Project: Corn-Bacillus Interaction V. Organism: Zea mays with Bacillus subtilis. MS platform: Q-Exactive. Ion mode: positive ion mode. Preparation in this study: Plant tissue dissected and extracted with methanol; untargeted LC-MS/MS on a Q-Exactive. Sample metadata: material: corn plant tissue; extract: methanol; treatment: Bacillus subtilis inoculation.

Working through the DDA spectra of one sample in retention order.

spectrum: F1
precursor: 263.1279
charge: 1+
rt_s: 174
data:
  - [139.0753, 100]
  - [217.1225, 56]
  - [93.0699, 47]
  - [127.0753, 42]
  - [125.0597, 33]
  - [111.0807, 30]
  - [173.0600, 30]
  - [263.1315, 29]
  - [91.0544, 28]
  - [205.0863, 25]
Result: The ion is C15H19O4+. Estimated probability 1.00.
Fragment ions: m/z 91.0544 C7H7+ | m/z 93.0699 C7H9+ | m/z 111.0807 C7H11O+ | m/z 125.0597 C7H9O2+ | m/z 127.0753 C7H11O2+ | m/z 139.0753 C8H11O2+ | m/z 173.0600 C11H9O2+ loss of C4H10O2 | m/z 205.0863 C12H13O3+ loss of C3H6O | m/z 217.1225 C14H17O2+ loss of CH2O2

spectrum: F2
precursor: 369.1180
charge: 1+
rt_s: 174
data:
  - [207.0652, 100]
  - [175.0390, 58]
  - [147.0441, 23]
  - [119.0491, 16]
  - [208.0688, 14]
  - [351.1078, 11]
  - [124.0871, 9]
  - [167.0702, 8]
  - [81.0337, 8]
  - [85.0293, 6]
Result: The ion is C17H21O9+. Estimated probability 1.00.
Fragment ions: m/z 81.0337 C5H5O+ | m/z 85.0293 C4H5O2+ | m/z 119.0491 C8H7O+ | m/z 147.0441 C9H7O2+ | m/z 167.0702 C9H11O3+ | m/z 175.0390 C10H7O3+ | m/z 207.0652 C11H11O4+ | m/z 351.1078 C17H19O8+ loss of H2O

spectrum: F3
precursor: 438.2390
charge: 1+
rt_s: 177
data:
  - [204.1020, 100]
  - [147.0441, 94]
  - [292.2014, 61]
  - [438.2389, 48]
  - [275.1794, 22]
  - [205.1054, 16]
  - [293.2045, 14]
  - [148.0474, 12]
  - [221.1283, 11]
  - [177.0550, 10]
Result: C25H31N3O4, [M+H]+: Dicoumaroyl Spermidine or an isomer (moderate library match). C(CCNCCCNC(=O)C=Cc1ccc(O)cc1)CNC(=O)C=Cc1ccc(O)cc1.
Fragment ions: m/z 147.0441 C9H7O2+ | m/z 204.1020 C12H14NO2+ | m/z 221.1283 C12H17N2O2+ | m/z 275.1794 C21H23+ | m/z 292.2014 C16H26N3O2+ | m/z 438.2389 C25H32N3O4+ (precursor)

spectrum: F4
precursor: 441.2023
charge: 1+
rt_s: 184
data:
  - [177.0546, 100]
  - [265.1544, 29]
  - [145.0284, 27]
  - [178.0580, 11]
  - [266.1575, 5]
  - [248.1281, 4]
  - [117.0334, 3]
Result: Neutral formula C24H28N2O6 ([M+H]+); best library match Diferuloyl putrescine, SMILES COc1cc(C=CC(=O)NCCCCNC(=O)C=Cc2ccc(O)c(OC)c2)ccc1O.
Fragment ions: m/z 117.0334 C8H5O+ | m/z 145.0284 C9H5O2+ | m/z 177.0546 C10H9O3+ feruloyl acylium | m/z 248.1281 C14H18NO3+ from *CCCCNC(=O)C=Cc1ccc(O)c(OC)c1 | m/z 265.1544 C14H21N2O3+ from *NCCCCNC(=O)C=Cc1ccc(O)c(OC)c1

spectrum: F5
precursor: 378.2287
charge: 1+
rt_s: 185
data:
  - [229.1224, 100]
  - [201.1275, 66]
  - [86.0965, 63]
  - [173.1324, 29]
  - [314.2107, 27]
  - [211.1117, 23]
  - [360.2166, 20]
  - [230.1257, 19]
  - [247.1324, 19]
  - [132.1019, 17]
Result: Ion C21H32NO5+, likely [M+H]+ of C21H31NO5; structure open. Estimated probability 0.94.
Fragment ions: m/z 86.0965 C5H12N+ | m/z 132.1019 C6H14NO2+ | m/z 173.1324 C13H17+ | m/z 201.1275 C14H17O+ | m/z 229.1224 C15H17O2+ | m/z 247.1324 C15H19O3+ | m/z 314.2107 C20H28NO2+ loss of CH2O2 + H2O | m/z 360.2166 C21H30NO4+ loss of H2O

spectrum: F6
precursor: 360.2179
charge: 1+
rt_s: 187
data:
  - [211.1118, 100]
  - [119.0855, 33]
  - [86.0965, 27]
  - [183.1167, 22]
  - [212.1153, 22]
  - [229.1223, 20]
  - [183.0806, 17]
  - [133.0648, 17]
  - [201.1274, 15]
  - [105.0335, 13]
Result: Ion formula probably C21H30NO4+. Estimated probability 0.81.
Fragment ions: m/z 86.0965 C5H12N+ | m/z 105.0335 C7H5O+ | m/z 119.0855 C9H11+ | m/z 133.0648 C9H9O+ | m/z 183.0806 C13H11O+ | m/z 183.1167 C14H15+ | m/z 201.1274 C14H17O+ | m/z 211.1118 C15H15O+ | m/z 229.1223 C15H17O2+

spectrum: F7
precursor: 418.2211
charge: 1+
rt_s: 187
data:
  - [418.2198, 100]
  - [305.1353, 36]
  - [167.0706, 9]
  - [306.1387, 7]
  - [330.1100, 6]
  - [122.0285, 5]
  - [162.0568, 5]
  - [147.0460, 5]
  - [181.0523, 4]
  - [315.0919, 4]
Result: Unknown.

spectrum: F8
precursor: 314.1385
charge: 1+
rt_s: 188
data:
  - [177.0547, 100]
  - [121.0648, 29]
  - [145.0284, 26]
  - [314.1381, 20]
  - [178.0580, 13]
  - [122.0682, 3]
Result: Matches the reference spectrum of feruloyltyramine. Formula C18H19NO4, ion [M+H]+, structure COc1cc(C=CC(=O)NCCc2ccc(O)cc2)ccc1O.
Fragment ions: m/z 121.0648 C8H9O+ from *CCc1ccc(O)cc1 | m/z 145.0284 C9H5O2+ | m/z 177.0547 C10H9O3+ feruloyl acylium | m/z 314.1381 C18H20NO4+ (precursor)

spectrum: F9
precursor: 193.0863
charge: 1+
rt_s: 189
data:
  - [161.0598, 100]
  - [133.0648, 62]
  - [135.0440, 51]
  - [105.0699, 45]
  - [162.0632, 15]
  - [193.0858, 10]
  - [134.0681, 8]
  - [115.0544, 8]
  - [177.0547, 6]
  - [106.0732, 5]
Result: The ion is C11H13O3+. Class: Phenols. Estimated probability 1.00.
Fragment ions: m/z 105.0699 C8H9+ loss of C3H4O3 | m/z 115.0544 C9H7+ loss of C2H6O3 | m/z 133.0648 C9H9O+ loss of C2H4O2 | m/z 135.0440 C8H7O2+ loss of C3H6O | m/z 161.0598 C10H9O2+ loss of CH4O | m/z 177.0547 C10H9O3+ loss of CH4 | m/z 193.0858 C11H13O3+ (precursor)

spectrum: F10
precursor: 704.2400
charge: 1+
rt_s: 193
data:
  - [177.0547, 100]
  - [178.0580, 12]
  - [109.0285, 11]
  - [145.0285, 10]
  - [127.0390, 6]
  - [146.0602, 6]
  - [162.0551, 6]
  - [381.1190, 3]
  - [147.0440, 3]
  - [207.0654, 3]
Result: Ion C30H42NO18+, likely [M+NH4]+ of C30H38O18; structure open. Estimated probability 0.98.
Possible structures for C30H38O18 [M+NH4]+ (probability): 0.08 COc1cc(C=CC(=O)OCC2OC(COC(C)=O)(OC3OC(COC(C)=O)C(OC(C)=O)C(O)C3OC(C)=O)C(O)C2O)ccc1O | 0.06 COc1cc(C=CC(=O)OC2C(O)C(CO)OC2(COC(C)=O)OC2OC(COC(C)=O)C(O)C(OC(C)=O)C2OC(C)=O)ccc1O | 0.04 COc1cc(C=CC(=O)OC2C(O)C(CO)OC2(COC(C)=O)OC2OC(COC(C)=O)C(OC(C)=O)C(OC(C)=O)C2O)ccc1O (in silico) | 0.82 other
Fragment ions: m/z 109.0285 C6H5O2+ | m/z 127.0390 C6H7O3+ | m/z 145.0285 C9H5O2+ | m/z 162.0551 C9H8NO2+ | m/z 177.0547 C10H9O3+

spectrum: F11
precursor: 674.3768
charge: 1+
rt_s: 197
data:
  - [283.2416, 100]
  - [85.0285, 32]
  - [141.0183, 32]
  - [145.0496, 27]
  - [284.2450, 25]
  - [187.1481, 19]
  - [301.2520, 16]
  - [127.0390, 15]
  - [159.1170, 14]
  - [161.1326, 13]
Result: Ion C33H56NO13+, likely [M+NH4]+ of C33H52O13; structure open. Class: Steroids and steroid derivatives. Estimated probability 0.92.
Fragment ions: m/z 85.0285 C4H5O2+ | m/z 127.0390 C6H7O3+ | m/z 141.0183 C6H5O4+ | m/z 145.0496 C6H9O4+ | m/z 159.1170 C12H15+ | m/z 161.1326 C12H17+ | m/z 187.1481 C14H19+ | m/z 283.2416 C21H31+ | m/z 301.2520 C21H33O+

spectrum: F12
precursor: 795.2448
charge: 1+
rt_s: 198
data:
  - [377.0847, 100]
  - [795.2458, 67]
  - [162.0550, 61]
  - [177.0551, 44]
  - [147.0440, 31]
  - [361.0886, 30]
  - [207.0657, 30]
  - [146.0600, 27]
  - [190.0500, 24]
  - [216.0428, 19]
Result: No annotation.

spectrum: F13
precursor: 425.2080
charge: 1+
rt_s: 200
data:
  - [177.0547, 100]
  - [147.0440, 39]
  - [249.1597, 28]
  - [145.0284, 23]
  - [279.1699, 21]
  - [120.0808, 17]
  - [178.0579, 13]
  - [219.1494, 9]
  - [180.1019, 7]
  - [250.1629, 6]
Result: Ion C24H29N2O5+, likely [M+H]+ of C24H28N2O5; structure open. Estimated probability 0.97.
Possible structures for C24H28N2O5 [M+H]+ (probability): 0.22 COc1cc(C=CC(=O)NCCCCCNC(=O)C=Cc2ccc(O)cc2)ccc1O (in silico) | 0.78 other
Fragment ions: m/z 120.0808 C8H10N+ | m/z 145.0284 C9H5O2+ | m/z 147.0440 C9H7O2+ | m/z 177.0547 C10H9O3+ | m/z 180.1019 C10H14NO2+ | m/z 219.1494 C13H19N2O+ | m/z 249.1597 C14H21N2O2+ | m/z 279.1699 C15H23N2O3+

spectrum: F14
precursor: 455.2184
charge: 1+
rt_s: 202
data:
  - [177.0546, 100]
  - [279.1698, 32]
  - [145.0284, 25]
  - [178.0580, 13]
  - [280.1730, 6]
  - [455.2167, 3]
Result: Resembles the [M+H]+ spectrum of Diferuloyl putrescine (COc1cc(C=CC(=O)NCCCCNC(=O)C=Cc2ccc(O)c(OC)c2)ccc1O, m/z 441.2020); the precursor differs by +CH2. That gives C25H30N2O6 ([M+H]+). Reads as one more CH2 (methylated form or homolog). The scaffold is a hypothesis.
Fragment ions: m/z 145.0284 C9H5O2+ | m/z 177.0546 C10H9O3+ | m/z 279.1698 C15H23N2O3+ | m/z 455.2167 C25H31N2O6+ (precursor)

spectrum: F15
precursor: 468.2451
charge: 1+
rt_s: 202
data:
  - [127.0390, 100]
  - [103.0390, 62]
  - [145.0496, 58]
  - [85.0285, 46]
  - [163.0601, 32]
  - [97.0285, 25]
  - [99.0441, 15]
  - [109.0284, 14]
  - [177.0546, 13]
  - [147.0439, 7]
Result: Ion C20H38NO11+, likely [M+NH4]+ of C20H34O11; structure open. Estimated probability 0.98.
Fragment ions: m/z 85.0285 C4H5O2+ | m/z 97.0285 C5H5O2+ | m/z 99.0441 C5H7O2+ | m/z 103.0390 C4H7O3+ | m/z 109.0284 C6H5O2+ | m/z 127.0390 C6H7O3+ | m/z 145.0496 C6H9O4+ | m/z 147.0439 C9H7O2+ | m/z 163.0601 C6H11O5+ | m/z 177.0546 C10H9O3+

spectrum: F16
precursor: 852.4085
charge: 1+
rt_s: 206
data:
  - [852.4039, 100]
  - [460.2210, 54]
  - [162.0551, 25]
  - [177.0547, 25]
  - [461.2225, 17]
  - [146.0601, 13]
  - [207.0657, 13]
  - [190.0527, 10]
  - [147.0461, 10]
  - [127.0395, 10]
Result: Not annotated.

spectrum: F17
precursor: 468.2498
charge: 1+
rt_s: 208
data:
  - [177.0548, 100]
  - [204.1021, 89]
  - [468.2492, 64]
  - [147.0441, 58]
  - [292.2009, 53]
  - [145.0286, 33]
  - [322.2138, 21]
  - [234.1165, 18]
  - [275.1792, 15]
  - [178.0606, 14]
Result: The ion is C26H34N3O5+. Estimated probability 1.00.
Fragment ions: m/z 145.0286 C9H5O2+ | m/z 147.0441 C9H7O2+ | m/z 177.0548 C10H9O3+ | m/z 204.1021 C12H14NO2+ | m/z 234.1165 C16H14N2+• | m/z 275.1792 C21H23+ | m/z 292.2009 C16H26N3O2+ | m/z 468.2492 C26H34N3O5+ (precursor)

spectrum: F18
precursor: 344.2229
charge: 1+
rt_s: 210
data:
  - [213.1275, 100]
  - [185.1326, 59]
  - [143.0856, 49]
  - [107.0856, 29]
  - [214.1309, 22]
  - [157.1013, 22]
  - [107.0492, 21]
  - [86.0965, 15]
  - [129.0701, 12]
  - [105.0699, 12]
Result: The ion is C21H30NO3+. Estimated probability 0.93.
Fragment ions: m/z 86.0965 C5H12N+ | m/z 105.0699 C8H9+ | m/z 107.0492 C7H7O+ | m/z 107.0856 C8H11+ | m/z 129.0701 C10H9+ | m/z 143.0856 C11H11+ | m/z 157.1013 C12H13+ | m/z 185.1326 C14H17+ | m/z 213.1275 C15H17O+

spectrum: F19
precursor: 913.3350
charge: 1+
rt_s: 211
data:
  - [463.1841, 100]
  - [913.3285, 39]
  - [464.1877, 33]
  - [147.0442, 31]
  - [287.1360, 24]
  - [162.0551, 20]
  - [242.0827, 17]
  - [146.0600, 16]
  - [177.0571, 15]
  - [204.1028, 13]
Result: No annotation.

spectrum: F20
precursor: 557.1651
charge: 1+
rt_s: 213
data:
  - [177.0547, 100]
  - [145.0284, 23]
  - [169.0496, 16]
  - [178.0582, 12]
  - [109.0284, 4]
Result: The ion is C28H29O12+. Estimated probability 0.91.
Fragment ions: m/z 109.0284 C6H5O2+ | m/z 145.0284 C9H5O2+ | m/z 169.0496 C8H9O4+ | m/z 177.0547 C10H9O3+

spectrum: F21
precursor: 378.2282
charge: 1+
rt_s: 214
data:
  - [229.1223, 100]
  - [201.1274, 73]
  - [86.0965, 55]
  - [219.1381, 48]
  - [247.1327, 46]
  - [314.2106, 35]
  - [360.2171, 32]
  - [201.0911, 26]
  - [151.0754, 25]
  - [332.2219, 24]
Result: Ion C21H32NO5+, likely [M+H]+ of C21H31NO5; structure open. Estimated probability 0.96.
Fragment ions: m/z 86.0965 C5H12N+ | m/z 151.0754 C9H11O2+ | m/z 201.0911 C13H13O2+ | m/z 201.1274 C14H17O+ | m/z 219.1381 C14H19O2+ | m/z 229.1223 C15H17O2+ | m/z 247.1327 C15H19O3+ | m/z 314.2106 C20H28NO2+ loss of CH2O2 + H2O | m/z 332.2219 C20H30NO3+ loss of CH2O2 | m/z 360.2171 C21H30NO4+ loss of H2O

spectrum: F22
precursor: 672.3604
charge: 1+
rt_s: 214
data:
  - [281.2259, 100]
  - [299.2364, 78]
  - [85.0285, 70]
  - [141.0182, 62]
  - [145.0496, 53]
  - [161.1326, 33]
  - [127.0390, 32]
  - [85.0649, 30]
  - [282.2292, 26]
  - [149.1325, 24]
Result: Ion C33H54NO13+, likely [M+NH4]+ of C33H50O13; structure open. Estimated probability 0.90.
Fragment ions: m/z 85.0285 C4H5O2+ | m/z 85.0649 C5H9O+ | m/z 127.0390 C6H7O3+ | m/z 141.0182 C6H5O4+ | m/z 145.0496 C6H9O4+ | m/z 149.1325 C11H17+ | m/z 161.1326 C12H17+ | m/z 281.2259 C21H29+ | m/z 299.2364 C21H31O+

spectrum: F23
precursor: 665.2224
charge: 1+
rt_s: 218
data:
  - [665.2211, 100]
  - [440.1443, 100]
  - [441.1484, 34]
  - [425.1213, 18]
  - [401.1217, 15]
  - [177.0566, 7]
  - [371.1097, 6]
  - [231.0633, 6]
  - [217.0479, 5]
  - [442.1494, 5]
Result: Ion C33H38NaO13+, likely [M+Na]+ of C33H38O13; structure open. Estimated probability 0.98.
Possible structures for C33H38O13 [M+Na]+ (probability): 0.23 HDPP-syringaresinol, COc1cc(C(=O)C(CO)Oc2c(OC)cc(C3OCC4C(c5cc(OC)c(O)c(OC)c5)OCC34)cc2OC)cc(OC)c1O (in silico) | 0.77 other
Fragment ions: m/z 217.0479 C10H10NaO4+ | m/z 231.0633 C11H12NaO4+ | m/z 371.1097 C18H20NaO7+ | m/z 665.2211 C33H38NaO13+ (precursor)

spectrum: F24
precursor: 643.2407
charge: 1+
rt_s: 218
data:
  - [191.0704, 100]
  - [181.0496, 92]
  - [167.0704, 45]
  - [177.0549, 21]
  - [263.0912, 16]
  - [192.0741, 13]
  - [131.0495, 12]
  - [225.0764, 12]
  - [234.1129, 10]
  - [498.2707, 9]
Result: C33H38O13, [M+H]+: HDPP-syringaresinol or an isomer (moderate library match). COc1cc(C(=O)C(CO)Oc2c(OC)cc(C3OCC4C(c5cc(OC)c(O)c(OC)c5)OCC34)cc2OC)cc(OC)c1O.
Fragment ions: m/z 131.0495 C9H7O+ | m/z 167.0704 C9H11O3+ | m/z 181.0496 C9H9O4+ | m/z 191.0704 C11H11O3+ | m/z 225.0764 C11H13O5+ | m/z 263.0912 C14H15O5+

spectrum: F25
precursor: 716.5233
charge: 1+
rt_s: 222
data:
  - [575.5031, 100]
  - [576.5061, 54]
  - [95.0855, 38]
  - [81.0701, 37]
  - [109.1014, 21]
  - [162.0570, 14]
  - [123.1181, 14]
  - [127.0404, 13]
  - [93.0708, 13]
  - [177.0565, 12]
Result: Level 3: PE 34:2 | C39H74NO8P | [M+H]+.
Fragment ions: m/z 81.0701 C6H9+ | m/z 93.0708 C7H9+ | m/z 95.0855 C7H11+ | m/z 109.1014 C8H13+ | m/z 177.0565 C13H7N+• | m/z 575.5031 C37H67O4+

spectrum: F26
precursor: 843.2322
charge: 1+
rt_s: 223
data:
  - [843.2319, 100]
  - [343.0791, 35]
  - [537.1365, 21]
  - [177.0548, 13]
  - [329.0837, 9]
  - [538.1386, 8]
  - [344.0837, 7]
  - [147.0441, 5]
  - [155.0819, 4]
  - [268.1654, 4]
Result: [M+Na]+ of C38H44O20: Smiglaside C (Not validated), COc1cc(C=CC(=O)OCC2OC(CO)(OC3OC(COC(C)=O)C(OC(C)=O)C(O)C3OC(C)=O)C(OC(=O)C=Cc3ccc(O)c(OC)c3)C2O)ccc1O, or an isomer much like it. Class: Carboxylic acids and derivatives. Estimated probability 0.92.
Possible structures for C38H44O20 [M+Na]+ (probability): 0.41 Smiglaside C (Not validated), COc1cc(C=CC(=O)OCC2OC(CO)(OC3OC(COC(C)=O)C(OC(C)=O)C(O)C3OC(C)=O)C(OC(=O)C=Cc3ccc(O)c(OC)c3)C2O)ccc1O | 0.04 COc1cc(C=CC(=O)OCC2OC(COC(C)=O)(OC3OC(COC(C)=O)C(O)C(O)C3OC(C)=O)C(OC(=O)C=Cc3ccc(O)c(OC)c3)C2O)ccc1O | 0.55 other
Fragment ions: m/z 147.0441 C9H7O2+ | m/z 177.0548 C10H9O3+ | m/z 329.0837 C12H18NaO9+ | m/z 343.0791 C16H16NaO7+ | m/z 843.2319 C38H44NaO20+ (precursor)

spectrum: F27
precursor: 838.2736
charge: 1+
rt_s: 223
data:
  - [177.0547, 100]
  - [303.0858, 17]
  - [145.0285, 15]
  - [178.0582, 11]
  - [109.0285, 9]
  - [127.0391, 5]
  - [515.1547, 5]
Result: [M+NH4]+ of C38H44O20: Smiglaside C (Not validated), COc1cc(C=CC(=O)OCC2OC(CO)(OC3OC(COC(C)=O)C(OC(C)=O)C(O)C3OC(C)=O)C(OC(=O)C=Cc3ccc(O)c(OC)c3)C2O)ccc1O, or an isomer much like it. Estimated probability 0.98.
Possible structures for C38H44O20 [M+NH4]+ (probability): 0.35 Smiglaside C (Not validated), COc1cc(C=CC(=O)OCC2OC(CO)(OC3OC(COC(C)=O)C(OC(C)=O)C(O)C3OC(C)=O)C(OC(=O)C=Cc3ccc(O)c(OC)c3)C2O)ccc1O | 0.03 COc1cc(C=CC(=O)OCC2OC(COC(C)=O)(OC3OC(COC(C)=O)C(O)C(O)C3O)C(OC(=O)C=Cc3ccc(O)c(OC)c3)C2OC(C)=O)ccc1O | 0.62 other
Fragment ions: m/z 109.0285 C6H5O2+ | m/z 127.0391 C6H7O3+ | m/z 145.0285 C9H5O2+ | m/z 177.0547 C10H9O3+ | m/z 303.0858 C16H15O6+ | m/z 515.1547 C26H27O11+

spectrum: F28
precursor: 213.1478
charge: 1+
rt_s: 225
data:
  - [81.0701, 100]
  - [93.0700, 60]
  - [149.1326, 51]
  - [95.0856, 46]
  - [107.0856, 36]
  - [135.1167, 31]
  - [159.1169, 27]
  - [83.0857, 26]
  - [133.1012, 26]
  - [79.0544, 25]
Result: The ion is C12H21O3+. Estimated probability 1.00.
Fragment ions: m/z 79.0544 C6H7+ | m/z 81.0701 C6H9+ | m/z 83.0857 C6H11+ | m/z 93.0700 C7H9+ | m/z 95.0856 C7H11+ | m/z 107.0856 C8H11+ | m/z 133.1012 C10H13+ loss of C2H8O3 | m/z 135.1167 C10H15+ loss of C2H6O3 | m/z 149.1326 C11H17+ loss of CH2O2 + H2O | m/z 159.1169 C12H15+ loss of 3 H2O

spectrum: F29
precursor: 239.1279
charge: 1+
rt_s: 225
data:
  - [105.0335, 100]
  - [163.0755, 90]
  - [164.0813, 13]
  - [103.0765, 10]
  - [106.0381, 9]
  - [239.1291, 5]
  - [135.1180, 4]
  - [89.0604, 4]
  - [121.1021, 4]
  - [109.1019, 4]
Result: Ion C13H19O4+, likely [M+H]+ of C13H18O4; structure open. Class: Benzene and substituted derivatives. Estimated probability 0.95.
Fragment ions: m/z 105.0335 C7H5O+ | m/z 163.0755 C10H11O2+ loss of C3H8O2 | m/z 239.1291 C13H19O4+ (precursor)

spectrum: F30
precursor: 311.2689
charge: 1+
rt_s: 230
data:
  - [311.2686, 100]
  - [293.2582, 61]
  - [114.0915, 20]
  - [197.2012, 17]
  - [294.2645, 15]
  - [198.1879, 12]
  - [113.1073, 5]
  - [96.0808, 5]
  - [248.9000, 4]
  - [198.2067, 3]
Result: The ion is C18H35N2O2+. Estimated probability 0.97.
Possible structures for C18H34N2O2 [M+H]+ (probability): 0.43 1,8-diazacycloicosane-2,9-dione, O=C1CCCCCCCCCCCNC(=O)CCCCCN1 | 0.57 other
Fragment ions: m/z 96.0808 C6H10N+ | m/z 113.1073 C6H13N2+ | m/z 114.0915 C6H12NO+ | m/z 197.2012 C12H25N2+ | m/z 293.2582 C18H33N2O+ loss of H2O | m/z 311.2686 C18H35N2O2+ (precursor)

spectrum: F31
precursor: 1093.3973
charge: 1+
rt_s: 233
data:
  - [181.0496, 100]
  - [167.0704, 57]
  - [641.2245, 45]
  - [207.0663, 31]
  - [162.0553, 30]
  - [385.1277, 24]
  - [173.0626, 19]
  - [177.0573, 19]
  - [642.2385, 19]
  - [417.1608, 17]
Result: No confident match or formula.

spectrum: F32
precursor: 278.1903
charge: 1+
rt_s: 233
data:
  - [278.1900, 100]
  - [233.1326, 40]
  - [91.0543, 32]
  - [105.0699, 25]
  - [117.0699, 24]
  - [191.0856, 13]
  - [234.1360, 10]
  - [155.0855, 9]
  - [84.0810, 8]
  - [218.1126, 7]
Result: The ion is C20H24N+. Estimated probability 1.00.
Fragment ions: m/z 84.0810 C5H10N+ | m/z 91.0543 C7H7+ | m/z 105.0699 C8H9+ | m/z 117.0699 C9H9+ | m/z 155.0855 C12H11+ | m/z 191.0856 C15H11+ loss of C5H13N | m/z 233.1326 C18H17+ loss of C2H7N | m/z 278.1900 C20H24N+ (precursor)

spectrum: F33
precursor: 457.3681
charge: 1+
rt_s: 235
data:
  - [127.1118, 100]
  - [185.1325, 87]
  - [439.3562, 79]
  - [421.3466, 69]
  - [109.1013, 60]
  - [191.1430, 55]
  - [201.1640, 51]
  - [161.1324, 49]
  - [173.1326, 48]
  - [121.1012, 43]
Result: The ion is C30H49O3+. Estimated probability 1.00.
Fragment ions: m/z 109.1013 C8H13+ | m/z 121.1012 C9H13+ | m/z 127.1118 C8H15O+ | m/z 161.1324 C12H17+ | m/z 173.1326 C13H17+ | m/z 185.1325 C14H17+ | m/z 191.1430 C13H19O+ | m/z 201.1640 C15H21+ | m/z 421.3466 C30H45O+ loss of 2 H2O | m/z 439.3562 C30H47O2+ loss of H2O

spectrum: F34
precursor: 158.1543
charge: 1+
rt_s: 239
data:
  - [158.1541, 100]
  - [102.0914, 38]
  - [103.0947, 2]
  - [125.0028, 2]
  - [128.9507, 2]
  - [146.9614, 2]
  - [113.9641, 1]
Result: Ion C9H20NO+, likely [M+H]+ of C9H19NO; structure open. Estimated probability 0.97.
Fragment ions: m/z 102.0914 C5H12NO+ loss of C4H8 | m/z 158.1541 C9H20NO+ (precursor)

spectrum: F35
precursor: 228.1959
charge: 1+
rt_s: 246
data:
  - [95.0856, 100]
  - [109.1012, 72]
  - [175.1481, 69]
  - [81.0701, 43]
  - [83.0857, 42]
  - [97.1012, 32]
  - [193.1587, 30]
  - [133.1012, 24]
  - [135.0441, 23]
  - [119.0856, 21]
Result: The ion is C13H26NO2+. Class: Fatty Acyls. Estimated probability 1.00.
Fragment ions: m/z 81.0701 C6H9+ | m/z 83.0857 C6H11+ | m/z 95.0856 C7H11+ | m/z 97.1012 C7H13+ | m/z 109.1012 C8H13+ | m/z 119.0856 C9H11+ | m/z 133.1012 C10H13+ loss of C3H13NO2 | m/z 175.1481 C13H19+ loss of 2 H2O + NH3 | m/z 193.1587 C13H21O+ loss of H2O + NH3

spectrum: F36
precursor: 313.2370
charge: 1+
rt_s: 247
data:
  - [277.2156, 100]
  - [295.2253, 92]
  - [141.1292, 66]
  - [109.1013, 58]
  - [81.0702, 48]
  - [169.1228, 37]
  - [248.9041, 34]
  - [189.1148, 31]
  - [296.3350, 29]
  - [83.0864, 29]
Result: The ion is C18H33O4+. Estimated probability 1.00.
Fragment ions: m/z 81.0702 C6H9+ | m/z 83.0864 C6H11+ | m/z 109.1013 C8H13+ | m/z 169.1228 C10H17O2+ | m/z 277.2156 C18H29O2+ loss of 2 H2O | m/z 295.2253 C18H31O3+ loss of H2O

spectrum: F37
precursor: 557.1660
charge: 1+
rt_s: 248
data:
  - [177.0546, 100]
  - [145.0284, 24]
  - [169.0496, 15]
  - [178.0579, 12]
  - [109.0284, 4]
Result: The ion is C28H29O12+. Class: Cinnamic acids and derivatives. Estimated probability 0.91.
Fragment ions: m/z 145.0284 C9H5O2+ | m/z 169.0496 C8H9O4+ | m/z 177.0546 C10H9O3+

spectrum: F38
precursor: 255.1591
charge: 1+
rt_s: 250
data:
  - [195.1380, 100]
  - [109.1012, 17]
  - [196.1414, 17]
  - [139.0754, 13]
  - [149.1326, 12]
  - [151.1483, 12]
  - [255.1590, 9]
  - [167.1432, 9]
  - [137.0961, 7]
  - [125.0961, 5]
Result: Ion C14H23O4+, likely [M+H]+ of C14H22O4; structure open. Estimated probability 0.91.
Fragment ions: m/z 109.1012 C8H13+ | m/z 125.0961 C8H13O+ | m/z 137.0961 C9H13O+ | m/z 139.0754 C8H11O2+ | m/z 149.1326 C11H17+ | m/z 151.1483 C11H19+ | m/z 167.1432 C11H19O+ loss of C3H4O3 | m/z 195.1380 C12H19O2+ loss of C2H4O2 | m/z 255.1590 C14H23O4+ (precursor)
